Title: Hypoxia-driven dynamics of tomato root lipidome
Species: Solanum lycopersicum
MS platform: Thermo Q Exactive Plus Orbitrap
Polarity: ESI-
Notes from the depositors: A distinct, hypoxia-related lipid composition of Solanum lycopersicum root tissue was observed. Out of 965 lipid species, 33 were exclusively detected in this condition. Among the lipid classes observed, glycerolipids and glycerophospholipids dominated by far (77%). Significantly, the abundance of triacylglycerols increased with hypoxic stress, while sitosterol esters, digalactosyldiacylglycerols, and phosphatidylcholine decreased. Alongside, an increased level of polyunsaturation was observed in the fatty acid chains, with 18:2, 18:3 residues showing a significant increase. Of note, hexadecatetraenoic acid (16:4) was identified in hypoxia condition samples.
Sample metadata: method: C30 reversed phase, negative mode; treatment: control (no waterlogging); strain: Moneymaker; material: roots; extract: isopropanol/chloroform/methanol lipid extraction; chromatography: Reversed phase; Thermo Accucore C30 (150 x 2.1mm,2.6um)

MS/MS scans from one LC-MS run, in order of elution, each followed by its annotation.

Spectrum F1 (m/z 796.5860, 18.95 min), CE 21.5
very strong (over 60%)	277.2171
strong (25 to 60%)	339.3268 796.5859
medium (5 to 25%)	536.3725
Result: [M-H]- of PE 18:3_22:0, C45H84NO8P (rule-based lipid annotation). Double-bond positions are not determined.
Peaks:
- m/z 796.5859 C45H83NO8P- (precursor)
- m/z 536.3725 C27H55NO7P-
- m/z 339.3268 C22H43O2-
- m/z 277.2171 C18H29O2-

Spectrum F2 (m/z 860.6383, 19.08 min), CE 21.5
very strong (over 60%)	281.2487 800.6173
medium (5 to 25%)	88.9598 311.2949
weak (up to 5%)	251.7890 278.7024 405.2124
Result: Level 3: PC 18:1_20:0 | C46H90NO8P | [M+HCOO]-.
Peaks:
- m/z 800.6173 C45H87NO8P-
- m/z 311.2949 C20H39O2-
- m/z 281.2487 C18H33O2-

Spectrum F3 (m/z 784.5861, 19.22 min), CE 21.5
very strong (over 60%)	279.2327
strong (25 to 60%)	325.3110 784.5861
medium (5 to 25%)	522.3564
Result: Lipid: PE 18:2_21:0 (C44H84NO8P, [M-H]-).
Peaks:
- m/z 784.5861 C44H83NO8P- (precursor)
- m/z 522.3564 C26H53NO7P-
- m/z 325.3110 C21H41O2-
- m/z 279.2327 C18H31O2-

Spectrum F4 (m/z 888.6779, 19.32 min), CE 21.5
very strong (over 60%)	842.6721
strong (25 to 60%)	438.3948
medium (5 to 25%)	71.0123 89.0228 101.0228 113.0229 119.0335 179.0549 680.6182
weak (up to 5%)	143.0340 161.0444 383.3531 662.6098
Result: Ion formula C49H94NO12-; adduct and structure open. Class: Sphingolipids. Confidence 0.99.
Peaks:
- m/z 842.6721 C48H92NO10-
- m/z 680.6182 C42H82NO5-
- m/z 662.6098 C42H80NO4-
- m/z 438.3948 C27H52NO3-
- m/z 383.3531 C24H47O3-
- m/z 179.0549 C6H11O6-
- m/z 161.0444 C6H9O5-
- m/z 143.0340 C6H7O4-

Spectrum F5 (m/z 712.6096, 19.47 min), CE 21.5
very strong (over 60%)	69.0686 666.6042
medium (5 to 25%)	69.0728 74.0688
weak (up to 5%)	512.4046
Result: Ion formula C42H82NO7-; adduct and structure open. Class: Sphingolipids. Confidence 0.98.
Peaks:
- m/z 666.6042 C41H80NO5-

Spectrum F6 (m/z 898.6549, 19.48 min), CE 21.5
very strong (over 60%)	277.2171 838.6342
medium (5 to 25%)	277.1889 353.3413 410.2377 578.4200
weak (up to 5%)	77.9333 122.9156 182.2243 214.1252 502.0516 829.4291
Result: Fragments are those of a phosphatidylcholine. Mass fits PC 18:3_23:0, C49H92NO8P, as [M+HCOO]-.
Peaks:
- m/z 838.6342 C48H89NO8P-
- m/z 578.4200 C30H61NO7P-
- m/z 353.3413 C23H45O2-
- m/z 277.2171 C18H29O2-

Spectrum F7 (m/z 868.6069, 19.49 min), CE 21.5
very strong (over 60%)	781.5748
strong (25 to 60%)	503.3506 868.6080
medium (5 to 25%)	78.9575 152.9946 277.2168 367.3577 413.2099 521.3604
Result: [M-H]- of PS 18:3_24:0, C48H88NO10P (rule-based lipid annotation).
Peaks:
- m/z 868.6080 C48H87NO10P- (precursor)
- m/z 781.5748 C45H82O8P-
- m/z 521.3604 C27H54O7P-
- m/z 503.3506 C27H52O6P-
- m/z 413.2099 C21H34O6P-
- m/z 367.3577 C24H47O2-
- m/z 277.2168 C18H29O2-

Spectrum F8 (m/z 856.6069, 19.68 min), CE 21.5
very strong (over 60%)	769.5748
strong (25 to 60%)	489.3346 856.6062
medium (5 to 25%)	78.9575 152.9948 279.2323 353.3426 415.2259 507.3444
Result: Ion formula C47H87NO10P-; adduct and structure open. Class: Glycerophospholipids. Confidence 0.99.
Peaks:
- m/z 856.6062 C47H87NO10P- (precursor)
- m/z 769.5748 C44H82O8P-
- m/z 507.3444 C26H52O7P-
- m/z 489.3346 C26H50O6P-
- m/z 415.2259 C21H36O6P-
- m/z 353.3426 C23H45O2-
- m/z 279.2323 C18H31O2-
- m/z 152.9948 C3H6O5P-

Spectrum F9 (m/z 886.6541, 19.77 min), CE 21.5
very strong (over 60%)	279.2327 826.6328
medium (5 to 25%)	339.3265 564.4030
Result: PC 18:2_22:0, C48H92NO8P, [M+HCOO]-; phosphatidylcholine by its class-specific fragments.
Peaks:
- m/z 826.6328 C47H89NO8P-
- m/z 564.4030 C29H59NO7P-
- m/z 339.3265 C22H43O2-
- m/z 279.2327 C18H31O2-

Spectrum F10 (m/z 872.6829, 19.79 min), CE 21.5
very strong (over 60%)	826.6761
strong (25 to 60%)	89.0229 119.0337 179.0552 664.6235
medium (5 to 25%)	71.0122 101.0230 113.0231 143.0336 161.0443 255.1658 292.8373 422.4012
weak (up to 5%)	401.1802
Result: Ion formula C49H94NO11-; adduct and structure open. Confidence 0.98.
Peaks:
- m/z 826.6761 C48H92NO9-
- m/z 664.6235 C42H82NO4-
- m/z 422.4012 C27H52NO2-
- m/z 401.1802 C19H29O9-
- m/z 179.0552 C6H11O6-

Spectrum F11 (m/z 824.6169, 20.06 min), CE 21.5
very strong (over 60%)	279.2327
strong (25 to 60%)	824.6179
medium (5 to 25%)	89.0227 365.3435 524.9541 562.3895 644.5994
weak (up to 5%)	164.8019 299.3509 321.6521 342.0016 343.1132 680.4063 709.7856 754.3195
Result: C47H87NO8P-; most likely C47H88NO8P as [M-H]-. No structure assigned. Class: Glycerophospholipids. Confidence 0.96.
Peaks:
- m/z 824.6179 C47H87NO8P- (precursor)
- m/z 644.5994 C42H78NO3-
- m/z 279.2327 C18H31O2-

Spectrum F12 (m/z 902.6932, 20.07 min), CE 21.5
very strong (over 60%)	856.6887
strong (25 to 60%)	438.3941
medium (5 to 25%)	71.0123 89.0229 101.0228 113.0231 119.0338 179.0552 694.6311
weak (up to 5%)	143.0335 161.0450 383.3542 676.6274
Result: Ion formula C50H96NO12-; adduct and structure open. Class: Sphingolipids. Confidence 0.99.
Peaks:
- m/z 856.6887 C49H94NO10-
- m/z 438.3941 C27H52NO3-
- m/z 179.0552 C6H11O6-
